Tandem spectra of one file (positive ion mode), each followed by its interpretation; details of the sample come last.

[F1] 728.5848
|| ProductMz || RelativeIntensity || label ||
|| 83.0861 || 5 || C6H11+ ||
|| 85.1025 || 19 ||  ||
|| 87.0447 || 11 || C4H7O2+ ||
|| 89.0602 || 100 ||  ||
|| 97.1026 || 8 ||  ||
|| 111.1185 || 4 ||  ||
|| 112.0872 || 6 ||  ||
|| 117.0913 || 9 || C6H13O2+ ||
|| 133.0859 || 56 ||  ||
|| 134.0907 || 4 ||  ||
|| 177.1120 || 17 ||  ||
|| 221.1415 || 4 ||  ||
|| 341.3475 || 4 ||  ||
|| 603.4436 || 74 ||  ||
|| 604.4470 || 33 ||  ||
|| 605.4615 || 4 ||  ||
|| 647.4680 || 10 ||  ||
|| 648.4734 || 34 ||  ||
|| 649.4753 || 8 ||  ||
Ion C38H82NO11+, likely [M+NH4]+ of C38H78O11; structure open. Likely class: Organooxygen compounds. (p = 0.94). Retention 378 s.
Candidates for C38H78O11 [M+NH4]+, with the chance of each: CCCCCCCCCCCCCCCCCCOCCOCCOCCOCCOCCOCCOCCOCCOCCOCCO (0.43) | CCCCCCCCCCCCCCCCOCC(C)OCC(C)OCCOCCOCCOCCOCCOCCOCCOCCO (in silico) (0.03) | none of these (0.54)

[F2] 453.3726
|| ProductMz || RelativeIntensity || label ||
|| 81.0705 || 67 || C6H9+ ||
|| 89.0602 || 28 ||  ||
|| 95.0860 || 100 || C7H11+ ||
|| 96.0902 || 14 ||  ||
|| 109.1016 || 54 || C8H13+ ||
|| 121.1027 || 15 ||  ||
|| 123.1171 || 44 || C9H15+ ||
|| 135.1187 || 15 ||  ||
|| 137.1326 || 88 || C10H17+ ||
|| 149.1346 || 21 ||  ||
|| 175.1504 || 14 ||  ||
|| 179.1821 || 17 ||  ||
|| 187.1511 || 14 ||  ||
|| 201.1640 || 26 || C15H21+ ||
|| 203.1798 || 28 || C15H23+ ||
|| 213.1674 || 19 ||  ||
|| 215.1793 || 28 || C16H23+ ||
|| 241.1981 || 20 ||  ||
|| 243.2109 || 25 || C18H27+ ||
|| 255.2151 || 18 ||  ||
|| 393.3513 || 59 || C29H45+ (loss of C2H4O2) ||
|| 394.3543 || 23 ||  ||
The ion is C31H49O2+. (p = 1.00). Retention 389 s.

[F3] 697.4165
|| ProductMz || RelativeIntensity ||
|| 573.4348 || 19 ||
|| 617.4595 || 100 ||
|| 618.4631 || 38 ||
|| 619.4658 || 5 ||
Unknown. Retention 395 s.

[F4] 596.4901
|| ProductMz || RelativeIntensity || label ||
|| 81.0714 || 16 ||  ||
|| 89.0612 || 36 ||  ||
|| 107.0868 || 8 ||  ||
|| 125.0979 || 22 ||  ||
|| 133.0875 || 14 ||  ||
|| 133.1031 || 21 ||  ||
|| 135.0814 || 11 || C9H11O+ ||
|| 139.1136 || 18 ||  ||
|| 145.1028 || 18 ||  ||
|| 149.0962 || 30 || C10H13O+ ||
|| 151.1123 || 26 || C10H15O+ ||
|| 153.0933 || 21 ||  ||
|| 167.1068 || 55 || C10H15O2+ ||
|| 177.0936 || 8 ||  ||
|| 183.1041 || 16 || C13H13N+• ||
|| 195.1017 || 100 || C11H15O3+ ||
|| 196.1069 || 8 ||  ||
|| 213.1141 || 12 || C14H15NO+• ||
|| 259.1740 || 18 ||  ||
|| 277.1801 || 29 || C17H25O3+ ||
|| 295.1906 || 23 || C17H27O4+ ||
|| 411.3698 || 22 ||  ||
The ion is C35H66NO6+. (p = 0.98). Retention 398 s.

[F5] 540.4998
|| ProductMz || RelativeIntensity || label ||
|| 238.2529 || 22 || C16H32N+ ||
|| 239.2562 || 5 ||  ||
|| 250.2528 || 100 || C17H32N+ ||
|| 251.2562 || 20 ||  ||
|| 264.2682 || 9 || C18H34N+ ||
|| 268.2634 || 10 || C17H34NO+ ||
|| 492.4771 || 5 || C32H62NO2+ (loss of CH4O2) ||
|| 504.4771 || 9 || C33H62NO2+ (loss of 2 H2O) ||
|| 505.4819 || 4 ||  ||
The ion is C33H66NO4+. (p = 1.00). Retention 421 s.

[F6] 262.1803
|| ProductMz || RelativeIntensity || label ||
|| 84.0568 || 2 ||  ||
|| 91.9278 || 2 ||  ||
|| 95.0617 || 3 ||  ||
|| 97.0773 || 3 ||  ||
|| 110.0727 || 7 ||  ||
|| 111.0932 || 3 ||  ||
|| 112.0884 || 8 ||  ||
|| 124.0885 || 3 ||  ||
|| 136.0883 || 2 || C9H12O+• ||
|| 138.1042 || 3 ||  ||
|| 148.0880 || 2 || C10H12O+• ||
|| 149.0838 || 2 || C9H11NO+• ||
|| 153.1146 || 2 ||  ||
|| 163.1000 || 3 || C10H13NO+• ||
|| 166.0982 || 2 || C10H14O2+• ||
|| 177.1150 || 3 ||  ||
|| 178.1107 || 2 ||  ||
|| 189.0927 || 3 ||  ||
|| 203.1304 || 2 || C13H17NO+• ||
|| 220.1734 || 2 ||  ||
|| 245.1560 || 6 ||  ||
|| 262.1801 || 100 || C16H24NO2+ (precursor) ||
The ion is C16H24NO2+. (p = 0.93). Retention 438 s.

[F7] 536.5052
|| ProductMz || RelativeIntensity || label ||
|| 81.0710 || 4 ||  ||
|| 82.0665 || 6 ||  ||
|| 95.0868 || 6 ||  ||
|| 250.2567 || 8 ||  ||
|| 252.2683 || 24 || C17H34N+ ||
|| 262.2527 || 14 || C18H32N+ ||
|| 263.2608 || 5 ||  ||
|| 264.2421 || 6 ||  ||
|| 264.2683 || 100 || C18H34N+ ||
|| 265.2720 || 21 ||  ||
|| 282.2787 || 12 || C18H36NO+ ||
|| 506.4993 || 5 ||  ||
|| 518.4967 || 8 ||  ||
|| 519.5068 || 5 ||  ||
Head-group and chain ions give ceramide: Cer 18:1;O2/16:1, C34H65NO3, [M+H]+. Retention 440 s.

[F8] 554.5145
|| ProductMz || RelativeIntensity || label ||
|| 82.0657 || 5 || C5H8N+ ||
|| 250.2525 || 7 || C17H32N+ ||
|| 252.2684 || 23 || C17H34N+ ||
|| 253.2719 || 6 ||  ||
|| 264.2684 || 100 || C18H34N+ ||
|| 265.2719 || 25 ||  ||
|| 282.2788 || 11 || C18H36NO+ ||
|| 506.4932 || 5 || C33H64NO2+ (loss of CH4O2) ||
|| 518.4933 || 9 || C34H64NO2+ (loss of 2 H2O) ||
|| 536.5035 || 6 || C34H66NO3+ (loss of H2O) ||
Ion C34H68NO4+, likely [M+H]+ of C34H67NO4; structure open. (p = 0.98). Retention 443 s.

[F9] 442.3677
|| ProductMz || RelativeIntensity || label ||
|| 81.0705 || 10 || C6H9+ ||
|| 95.0860 || 9 || C7H11+ ||
|| 97.1027 || 4 ||  ||
|| 105.0715 || 5 ||  ||
|| 109.1017 || 6 || C8H13+ ||
|| 119.0875 || 3 ||  ||
|| 131.0873 || 4 ||  ||
|| 145.1014 || 5 || C11H13+ ||
|| 157.1012 || 23 || C12H13+ ||
|| 159.1171 || 7 || C12H15+ ||
|| 164.1092 || 4 ||  ||
|| 365.3205 || 21 || C27H41+ (loss of C2H7NO2) ||
|| 366.3239 || 9 ||  ||
|| 367.3410 || 4 ||  ||
|| 382.3468 || 10 || C27H44N+ (loss of C2H4O2) ||
|| 383.3391 || 18 ||  ||
|| 384.3405 || 6 ||  ||
|| 400.3561 || 5 || C27H46NO+ (loss of C2H2O) ||
|| 401.3690 || 4 ||  ||
|| 424.3572 || 22 || C29H46NO+ (loss of H2O) ||
|| 425.3615 || 10 ||  ||
|| 442.3676 || 100 || C29H48NO2+ (precursor) ||
Level 4: C29H48NO2+. Retention 451 s.

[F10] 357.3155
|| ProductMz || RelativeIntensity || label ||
|| 81.0706 || 33 || C6H9+ ||
|| 93.0710 || 8 ||  ||
|| 95.0870 || 25 ||  ||
|| 107.0865 || 12 || C8H11+ ||
|| 109.1025 || 15 ||  ||
|| 111.0812 || 4 || C7H11O+ ||
|| 121.1029 || 18 ||  ||
|| 135.1169 || 61 || C10H15+ ||
|| 149.1338 || 14 ||  ||
|| 163.1507 || 19 ||  ||
|| 165.1662 || 4 ||  ||
|| 223.1356 || 4 ||  ||
|| 247.2419 || 100 || C18H31+ ||
|| 248.2494 || 29 ||  ||
|| 340.3615 || 8 ||  ||
|| 357.3143 || 26 || C25H41O+ (precursor) ||
The ion is C25H41O+. (p = 0.97). Retention 457 s.

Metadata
Listed for the study as a whole: Homo sapiens, environmental samples
Instrument: Orbitrap (Q-Exactive)
Study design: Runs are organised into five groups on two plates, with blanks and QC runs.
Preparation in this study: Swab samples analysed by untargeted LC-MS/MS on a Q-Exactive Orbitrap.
Material: swab
